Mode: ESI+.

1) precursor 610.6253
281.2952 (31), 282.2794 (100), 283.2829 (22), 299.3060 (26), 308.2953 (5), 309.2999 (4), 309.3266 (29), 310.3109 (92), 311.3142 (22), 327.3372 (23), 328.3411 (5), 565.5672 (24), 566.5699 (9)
The ion is C38H80N3O2+. Another ion of the same compound would help confirm this. Confidence 0.96. Observed at 7.1 min.
Assigned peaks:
  281.2952 C18H37N2+
  282.2794 C18H36NO+
  299.3060 C18H39N2O+
  308.2953 C20H38NO+
  309.3266 C20H41N2+
  310.3109 C20H40NO+
  327.3372 C20H43N2O+
  565.5672 C36H73N2O2+

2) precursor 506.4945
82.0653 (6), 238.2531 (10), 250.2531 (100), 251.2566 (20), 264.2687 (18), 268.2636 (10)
The ion is C33H64NO2+. Likely class: Sphingolipids. Confidence 1.00. Observed at 7.2 min.
Assigned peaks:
  82.0653 C5H8N+
  238.2531 C16H32N+
  250.2531 C17H32N+
  264.2687 C18H34N+
  268.2636 C17H34NO+

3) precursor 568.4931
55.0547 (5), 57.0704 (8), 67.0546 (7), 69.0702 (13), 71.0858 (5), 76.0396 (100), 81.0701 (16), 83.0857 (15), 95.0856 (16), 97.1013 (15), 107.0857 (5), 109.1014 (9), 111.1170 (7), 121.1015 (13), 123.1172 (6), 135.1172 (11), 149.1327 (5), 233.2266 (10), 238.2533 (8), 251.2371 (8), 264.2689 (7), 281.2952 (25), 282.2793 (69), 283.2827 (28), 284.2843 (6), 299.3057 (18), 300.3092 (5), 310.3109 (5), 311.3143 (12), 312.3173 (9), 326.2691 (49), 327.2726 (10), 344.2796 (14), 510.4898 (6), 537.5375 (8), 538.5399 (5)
Likely formula C34H65NO5 ([M+H]+, ion C34H66NO5+). Likely class: Carboxylic acids and derivatives. Confidence 0.90. Observed at 7.2 min.
Assigned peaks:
  55.0547 C4H7+
  57.0704 C4H9+
  67.0546 C5H7+
  69.0702 C5H9+
  71.0858 C5H11+
  76.0396 C2H6NO2+
  81.0701 C6H9+
  83.0857 C6H11+
  95.0856 C7H11+
  97.1013 C7H13+
  107.0857 C8H11+
  109.1014 C8H13+
  111.1170 C8H15+
  121.1015 C9H13+
  123.1172 C9H15+
  135.1172 C10H15+
  149.1327 C11H17+
  233.2266 C17H29+
  238.2533 C16H32N+
  251.2371 C17H31O+
  264.2689 C18H34N+
  282.2793 C18H36NO+
  310.3109 C20H40NO+
  326.2691 C19H36NO3+
  344.2796 C19H38NO4+
  510.4898 C32H64NO3+
Structure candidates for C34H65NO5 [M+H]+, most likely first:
  CC(C)CCCCCCCCCCCC(=O)OC(CCCCCCCCCCCC(C)C)CC(=O)NCC(=O)O 0.48
  none of these 0.52

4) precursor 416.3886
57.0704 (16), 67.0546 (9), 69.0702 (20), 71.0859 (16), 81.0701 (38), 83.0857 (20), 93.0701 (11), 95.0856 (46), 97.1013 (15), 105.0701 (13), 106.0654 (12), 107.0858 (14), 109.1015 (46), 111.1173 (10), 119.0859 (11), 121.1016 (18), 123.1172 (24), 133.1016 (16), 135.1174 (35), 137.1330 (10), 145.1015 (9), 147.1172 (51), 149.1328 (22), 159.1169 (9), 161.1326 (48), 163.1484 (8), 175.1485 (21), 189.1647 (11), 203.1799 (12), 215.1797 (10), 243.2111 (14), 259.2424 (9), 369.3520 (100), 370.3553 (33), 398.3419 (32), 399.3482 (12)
Likely formula C28H49NO ([M+H]+, ion C28H50NO+). Likely class: Steroids and steroid derivatives. Confidence 0.92. Observed at 7.3 min.
Assigned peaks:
  57.0704 C4H9+
  67.0546 C5H7+
  69.0702 C5H9+
  71.0859 C5H11+
  81.0701 C6H9+
  83.0857 C6H11+
  93.0701 C7H9+
  95.0856 C7H11+
  97.1013 C7H13+
  105.0701 C8H9+
  106.0654 C7H8N+
  107.0858 C8H11+
  109.1015 C8H13+
  111.1173 C8H15+
  119.0859 C9H11+
  121.1016 C9H13+
  123.1172 C9H15+
  133.1016 C10H13+
  135.1174 C10H15+
  137.1330 C10H17+
  145.1015 C11H13+
  147.1172 C11H15+
  149.1328 C11H17+
  159.1169 C12H15+
  161.1326 C12H17+
  163.1484 C12H19+
  175.1485 C13H19+
  189.1647 C14H21+
  203.1799 C15H23+
  215.1797 C16H23+
  243.2111 C18H27+
  259.2424 C19H31+
  369.3520 C27H45+
Structure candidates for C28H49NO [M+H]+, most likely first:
  CC(C)CCCC(C)C1CCC2C3C(CN)C=C4CC(O)CCC4(C)C3CCC12C 0.05
  CONC1CCC2(C)C(=CCC3C2CCC2(C)C(C(C)CCCC(C)C)CCC32)C1 (in silico) 0.04
  CC(C)CCCC(C)C1CCC2C3CC=C4CC(O)CCC4(CCN)C3CCC12C 0.03
  CC(C)CCCC(C)C1CCC2C3CC=C4CC(NCO)CCC4(C)C3CCC12C (in silico) 0.03
  CC(C)CCCC(C)C1CCC2C3CC=C4CC(OCN)CCC4(C)C3CCC12C (in silico) 0.03
  none of these 0.82

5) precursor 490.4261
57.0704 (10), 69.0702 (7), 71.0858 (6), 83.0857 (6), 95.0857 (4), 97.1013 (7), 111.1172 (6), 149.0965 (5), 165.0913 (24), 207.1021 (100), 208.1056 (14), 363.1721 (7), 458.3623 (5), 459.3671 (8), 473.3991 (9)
[M+NH4]+ of alpha-TOCHOPHERYL ACETATE (C31H52O3); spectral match. CC(=O)Oc1c(C)c(C)c2c(c1C)CCC(C)(CCCC(C)CCCC(C)CCCC(C)C)O2 Chain, branch and double-bond positions are not determined. (Lipids and lipid-like molecules > Prenol lipids). Observed at 7.3 min.
Assigned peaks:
  57.0704 C4H9+
  69.0702 C5H9+
  71.0858 C5H11+
  83.0857 C6H11+
  97.1013 C7H13+
  111.1172 C8H15+
  149.0965 C10H13O+
  165.0913 C10H13O2+
  207.1021 C12H15O3+

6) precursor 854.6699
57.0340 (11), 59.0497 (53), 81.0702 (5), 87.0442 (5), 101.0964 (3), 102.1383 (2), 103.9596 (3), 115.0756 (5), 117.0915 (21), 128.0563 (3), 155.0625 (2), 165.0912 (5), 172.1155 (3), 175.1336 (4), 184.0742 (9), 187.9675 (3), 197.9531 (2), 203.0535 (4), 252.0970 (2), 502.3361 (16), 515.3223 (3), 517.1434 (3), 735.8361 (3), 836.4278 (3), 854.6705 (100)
Lipid HexCer 41:0;O4 (C47H93NO10, [M+Na]+); chains and positions are not fixed. Another ion of the same compound would help confirm this. Confidence 0.91. Observed at 7.3 min.
Assigned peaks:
  57.0340 C3H5O+
  59.0497 C3H7O+
  81.0702 C6H9+
  87.0442 C4H7O2+
  101.0964 C6H13O+
  115.0756 C6H11O2+
  117.0915 C6H13O2+
  165.0912 C10H13O2+
  175.1336 C9H19O3+
  187.9675 CH2NO10+
  203.0535 C6H12NaO6+
  502.3361 C24H49NNaO8+
  515.3223 C25H48NaO9+
  854.6705 C47H93NNaO10+ precursor

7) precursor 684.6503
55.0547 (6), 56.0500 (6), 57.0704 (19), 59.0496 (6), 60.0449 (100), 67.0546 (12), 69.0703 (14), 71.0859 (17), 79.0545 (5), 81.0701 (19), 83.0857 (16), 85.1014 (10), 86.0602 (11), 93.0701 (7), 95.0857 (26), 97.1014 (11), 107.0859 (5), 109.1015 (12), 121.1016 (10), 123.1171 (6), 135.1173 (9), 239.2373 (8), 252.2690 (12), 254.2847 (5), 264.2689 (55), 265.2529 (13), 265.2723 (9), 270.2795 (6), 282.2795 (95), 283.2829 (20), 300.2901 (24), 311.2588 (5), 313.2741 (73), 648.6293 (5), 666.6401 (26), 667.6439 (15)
The ion is C42H86NO5+. Likely class: Sphingolipids. Confidence 1.00. Observed at 7.3 min.
Assigned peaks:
  55.0547 C4H7+
  56.0500 C3H6N+
  57.0704 C4H9+
  59.0496 C3H7O+
  60.0449 C2H6NO+
  67.0546 C5H7+
  69.0703 C5H9+
  71.0859 C5H11+
  79.0545 C6H7+
  81.0701 C6H9+
  83.0857 C6H11+
  85.1014 C6H13+
  86.0602 C4H8NO+
  93.0701 C7H9+
  95.0857 C7H11+
  97.1014 C7H13+
  107.0859 C8H11+
  109.1015 C8H13+
  121.1016 C9H13+
  123.1171 C9H15+
  135.1173 C10H15+
  239.2373 C16H31O+
  252.2690 C17H34N+
  254.2847 C17H36N+
  264.2689 C18H34N+
  265.2529 C18H33O+
  270.2795 C17H36NO+
  282.2795 C18H36NO+
  300.2901 C18H38NO2+
  311.2588 C19H35O3+
  313.2741 C19H37O3+
  648.6293 C42H82NO3+
  666.6401 C42H84NO4+

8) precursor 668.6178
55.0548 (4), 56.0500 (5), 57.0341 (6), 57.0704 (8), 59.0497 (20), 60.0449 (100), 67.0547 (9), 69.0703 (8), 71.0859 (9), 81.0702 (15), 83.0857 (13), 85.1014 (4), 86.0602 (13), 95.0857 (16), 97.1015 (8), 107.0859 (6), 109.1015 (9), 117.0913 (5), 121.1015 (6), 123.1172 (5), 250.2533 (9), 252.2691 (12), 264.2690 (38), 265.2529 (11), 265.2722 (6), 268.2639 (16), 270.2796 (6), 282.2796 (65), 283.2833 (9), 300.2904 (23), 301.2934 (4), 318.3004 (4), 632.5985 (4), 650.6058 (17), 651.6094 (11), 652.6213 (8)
Ion C41H82NO5+; neutral C41H81NO5, RDBE 2; structure open. Observed at 7.4 min.
Assigned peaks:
  55.0548 C4H7+
  56.0500 C3H6N+
  57.0341 C3H5O+
  57.0704 C4H9+
  59.0497 C3H7O+
  60.0449 C2H6NO+
  67.0547 C5H7+
  69.0703 C5H9+
  71.0859 C5H11+
  81.0702 C6H9+
  83.0857 C6H11+
  85.1014 C6H13+
  86.0602 C4H8NO+
  95.0857 C7H11+
  97.1015 C7H13+
  107.0859 C8H11+
  109.1015 C8H13+
  117.0913 C6H13O2+
  121.1015 C9H13+
  123.1172 C9H15+
  250.2533 C17H32N+
  252.2691 C17H34N+
  264.2690 C18H34N+
  265.2529 C18H33O+
  268.2639 C17H34NO+
  270.2796 C17H36NO+
  282.2796 C18H36NO+
  300.2904 C18H38NO2+
  318.3004 C18H40NO3+
  632.5985 C41H78NO3+

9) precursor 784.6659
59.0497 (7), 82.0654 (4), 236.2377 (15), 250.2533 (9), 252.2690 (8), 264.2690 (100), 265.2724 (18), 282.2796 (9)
HexCer 18:1;O2/22:0, C46H89NO8, [M+H]+; hexosylceramide by its class-specific fragments. Observed at 7.5 min.
Assigned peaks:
  59.0497 C3H7O+
  82.0654 C5H8N+
  236.2377 C16H30N+
  250.2533 C17H32N+
  252.2690 C17H34N+
  264.2690 C18H34N+
  282.2796 C18H36NO+

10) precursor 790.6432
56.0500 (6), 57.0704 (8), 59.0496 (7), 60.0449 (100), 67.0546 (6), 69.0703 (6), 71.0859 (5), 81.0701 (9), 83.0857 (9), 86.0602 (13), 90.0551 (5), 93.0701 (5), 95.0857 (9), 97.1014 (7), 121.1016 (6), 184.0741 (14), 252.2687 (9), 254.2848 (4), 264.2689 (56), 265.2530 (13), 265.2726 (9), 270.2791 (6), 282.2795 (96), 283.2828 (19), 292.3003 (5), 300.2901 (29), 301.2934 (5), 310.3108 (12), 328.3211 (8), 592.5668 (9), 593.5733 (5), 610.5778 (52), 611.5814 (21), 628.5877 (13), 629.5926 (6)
Likely formula C44H87NO10 ([M+H]+, ion C44H88NO10+). Confidence 0.99. Observed at 7.5 min.
Assigned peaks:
  56.0500 C3H6N+
  57.0704 C4H9+
  59.0496 C3H7O+
  60.0449 C2H6NO+
  67.0546 C5H7+
  69.0703 C5H9+
  71.0859 C5H11+
  81.0701 C6H9+
  83.0857 C6H11+
  86.0602 C4H8NO+
  90.0551 C3H8NO2+
  93.0701 C7H9+
  95.0857 C7H11+
  97.1014 C7H13+
  121.1016 C9H13+
  184.0741 C9H12O4+•
  252.2687 C17H34N+
  254.2848 C17H36N+
  264.2689 C18H34N+
  265.2530 C18H33O+
  270.2791 C17H36NO+
  282.2795 C18H36NO+
  292.3003 C20H38N+
  300.2901 C18H38NO2+
  310.3108 C20H40NO+
  328.3211 C20H42NO2+
  592.5668 C38H74NO3+
  610.5778 C38H76NO4+
  628.5877 C38H78NO5+

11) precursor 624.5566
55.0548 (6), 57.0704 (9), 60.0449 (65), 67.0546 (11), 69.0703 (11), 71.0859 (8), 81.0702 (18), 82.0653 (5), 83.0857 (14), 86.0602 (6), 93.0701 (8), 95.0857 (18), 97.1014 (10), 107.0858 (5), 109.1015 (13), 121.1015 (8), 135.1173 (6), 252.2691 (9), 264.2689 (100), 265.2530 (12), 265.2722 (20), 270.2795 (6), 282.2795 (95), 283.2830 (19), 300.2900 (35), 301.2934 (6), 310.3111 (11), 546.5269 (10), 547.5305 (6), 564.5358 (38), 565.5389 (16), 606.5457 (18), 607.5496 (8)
Likely formula C38H73NO5 ([M+H]+, ion C38H74NO5+). Confidence 0.92. Observed at 7.5 min.
Assigned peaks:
  55.0548 C4H7+
  57.0704 C4H9+
  60.0449 C2H6NO+
  67.0546 C5H7+
  69.0703 C5H9+
  71.0859 C5H11+
  81.0702 C6H9+
  82.0653 C5H8N+
  83.0857 C6H11+
  86.0602 C4H8NO+
  93.0701 C7H9+
  95.0857 C7H11+
  97.1014 C7H13+
  107.0858 C8H11+
  109.1015 C8H13+
  121.1015 C9H13+
  135.1173 C10H15+
  252.2691 C17H34N+
  264.2689 C18H34N+
  265.2530 C18H33O+
  270.2795 C17H36NO+
  282.2795 C18H36NO+
  300.2900 C18H38NO2+
  310.3111 C20H40NO+
  546.5269 C36H68NO2+
  564.5358 C36H70NO3+
  606.5457 C38H72NO4+

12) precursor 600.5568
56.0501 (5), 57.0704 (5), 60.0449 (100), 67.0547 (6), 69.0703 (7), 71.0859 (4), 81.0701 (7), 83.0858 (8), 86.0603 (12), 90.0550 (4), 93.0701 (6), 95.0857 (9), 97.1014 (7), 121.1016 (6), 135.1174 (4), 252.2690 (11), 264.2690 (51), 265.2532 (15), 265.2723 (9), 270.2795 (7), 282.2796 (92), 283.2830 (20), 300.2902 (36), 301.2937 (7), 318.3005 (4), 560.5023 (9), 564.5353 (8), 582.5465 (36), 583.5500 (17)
The ion is C36H74NO5+. Confidence 1.00. Observed at 7.6 min.
Assigned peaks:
  56.0501 C3H6N+
  57.0704 C4H9+
  60.0449 C2H6NO+
  67.0547 C5H7+
  69.0703 C5H9+
  71.0859 C5H11+
  81.0701 C6H9+
  83.0858 C6H11+
  86.0603 C4H8NO+
  90.0550 C3H8NO2+
  93.0701 C7H9+
  95.0857 C7H11+
  97.1014 C7H13+
  121.1016 C9H13+
  135.1174 C10H15+
  252.2690 C17H34N+
  264.2690 C18H34N+
  265.2532 C18H33O+
  270.2795 C17H36NO+
  282.2796 C18H36NO+
  300.2902 C18H38NO2+
  318.3005 C18H40NO3+
  564.5353 C36H70NO3+
  582.5465 C36H72NO4+

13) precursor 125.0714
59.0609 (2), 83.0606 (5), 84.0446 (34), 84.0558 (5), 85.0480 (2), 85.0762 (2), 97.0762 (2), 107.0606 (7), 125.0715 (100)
The ion is C6H9N2O+. Confidence 1.00. Observed at 7.7 min.
Assigned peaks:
  59.0609 C2H7N2+
  83.0606 C4H7N2+
  84.0446 C4H6NO+
  97.0762 C5H9N2+
  107.0606 C6H7N2+
  125.0715 C6H9N2O+ precursor

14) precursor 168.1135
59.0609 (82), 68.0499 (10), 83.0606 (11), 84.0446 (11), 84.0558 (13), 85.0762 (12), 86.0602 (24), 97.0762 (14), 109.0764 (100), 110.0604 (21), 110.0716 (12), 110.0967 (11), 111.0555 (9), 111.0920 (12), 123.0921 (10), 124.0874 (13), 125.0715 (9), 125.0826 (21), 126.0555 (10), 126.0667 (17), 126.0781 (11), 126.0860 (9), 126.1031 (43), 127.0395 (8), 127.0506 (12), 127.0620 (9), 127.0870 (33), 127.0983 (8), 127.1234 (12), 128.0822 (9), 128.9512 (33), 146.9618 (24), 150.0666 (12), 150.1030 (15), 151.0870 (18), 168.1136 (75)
The ion is C8H14N3O+. Confidence 0.97. Observed at 7.7 min.
Assigned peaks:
  59.0609 C2H7N2+
  68.0499 C4H6N+
  83.0606 C4H7N2+
  84.0446 C4H6NO+
  84.0558 C3H6N3+
  85.0762 C4H9N2+
  86.0602 C4H8NO+
  97.0762 C5H9N2+
  109.0764 C6H9N2+
  110.0604 C6H8NO+
  110.0716 C5H8N3+
  110.0967 C7H12N+
  111.0555 C5H7N2O+
  111.0920 C6H11N2+
  123.0921 C7H11N2+
  124.0874 C6H10N3+
  125.0715 C6H9N2O+
  126.0667 C5H8N3O+
  126.1031 C6H12N3+
  127.0870 C6H11N2O+
  128.0822 C5H10N3O+
  150.1030 C8H12N3+
  151.0870 C8H11N2O+
  168.1136 C8H14N3O+ precursor

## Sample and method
Species: Mus musculus
Instrument: Q-Exactive
Study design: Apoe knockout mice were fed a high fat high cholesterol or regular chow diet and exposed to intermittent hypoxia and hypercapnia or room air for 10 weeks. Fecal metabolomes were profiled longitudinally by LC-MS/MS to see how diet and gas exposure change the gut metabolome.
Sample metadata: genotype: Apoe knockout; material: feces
Dataset: ApoEKO IHC mousegut
